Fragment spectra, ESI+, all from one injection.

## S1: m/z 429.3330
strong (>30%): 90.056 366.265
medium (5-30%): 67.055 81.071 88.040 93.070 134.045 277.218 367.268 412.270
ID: Ion formula probably C23H45N2O5+. (p = 0.64). RT 1092 s.
Fragment ions: 366.265 C21H36NO4+ (C2H9NO lost); 134.045 C4H8NO4+; 93.070 C7H9+; 90.056 C3H8NO2+; 88.040 C3H6NO2+; 81.071 C6H9+; 67.055 C5H7+

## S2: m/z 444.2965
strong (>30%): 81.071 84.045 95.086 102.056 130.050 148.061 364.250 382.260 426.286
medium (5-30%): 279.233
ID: Likely formula C23H41NO7 ([M+H]+, ion C23H42NO7+). Likely class: Carboxylic acids and derivatives. (p = 0.97). RT 1101 s.
Possible structures for C23H41NO7 [M+H]+ (probability): 2-(17-carboxyheptadecanoylamino)pentanedioic acid, O=C(O)CCCCCCCCCCCCCCCCC(=O)NC(CCC(=O)O)C(=O)O: 0.10; none of these: 0.90
Fragment ions: 426.286 C23H40NO6+ (H2O lost); 382.260 C21H36NO5+ (C2H6O2 lost); 364.250 C21H34NO4+ (C2H8O3 lost); 279.233 C18H31O2+; 148.061 C5H10NO4+; 130.050 C5H8NO3+; 102.056 C4H8NO2+; 95.086 C7H11+; 84.045 C4H6NO+; 81.071 C6H9+

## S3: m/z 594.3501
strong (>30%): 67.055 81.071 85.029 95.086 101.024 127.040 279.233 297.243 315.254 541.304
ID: Likely formula C28H48O12 ([M+NH4]+, ion C28H52NO12+). (p = 0.99). RT 1106 s.
Fragment ions: 541.304 C28H45O10+ (2 H2O + NH3 lost); 315.254 C18H35O4+; 279.233 C18H31O2+; 127.040 C6H7O3+; 101.024 C4H5O3+; 95.086 C7H11+; 85.029 C4H5O2+; 81.071 C6H9+; 67.055 C5H7+

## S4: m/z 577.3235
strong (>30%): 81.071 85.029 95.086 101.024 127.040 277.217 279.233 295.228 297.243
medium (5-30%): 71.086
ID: Ion formula C28H49O12+; adduct and structure open. (p = 0.94). RT 1107 s.
Fragment ions: 295.228 C18H31O3+; 279.233 C18H31O2+; 277.217 C18H29O2+; 127.040 C6H7O3+; 101.024 C4H5O3+; 95.086 C7H11+; 85.029 C4H5O2+; 81.071 C6H9+; 71.086 C5H11+

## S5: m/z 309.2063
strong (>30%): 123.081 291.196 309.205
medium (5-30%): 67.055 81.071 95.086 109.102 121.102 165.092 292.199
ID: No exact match. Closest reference: FA 18:3;O2 ([M+H-H2O]+ 293.2111), shifted by +15.9949 (+O). (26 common, 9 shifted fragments) Ion formula C18H29O4+. Probably an extra oxygen (hydroxylated or oxidized form); the site is not known. Treat the relationship as a lead only. RT 1112 s.
Fragment ions: 309.205 C18H29O4+ (precursor); 291.196 C18H27O3+ (H2O lost); 165.092 C10H13O2+; 123.081 C8H11O+; 121.102 C9H13+; 109.102 C8H13+; 95.086 C7H11+; 81.071 C6H9+; 67.055 C5H7+

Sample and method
Organism or sample type: Cyrtopodium glutiniferum
Acquired on: Q Exactive Plus
Preparation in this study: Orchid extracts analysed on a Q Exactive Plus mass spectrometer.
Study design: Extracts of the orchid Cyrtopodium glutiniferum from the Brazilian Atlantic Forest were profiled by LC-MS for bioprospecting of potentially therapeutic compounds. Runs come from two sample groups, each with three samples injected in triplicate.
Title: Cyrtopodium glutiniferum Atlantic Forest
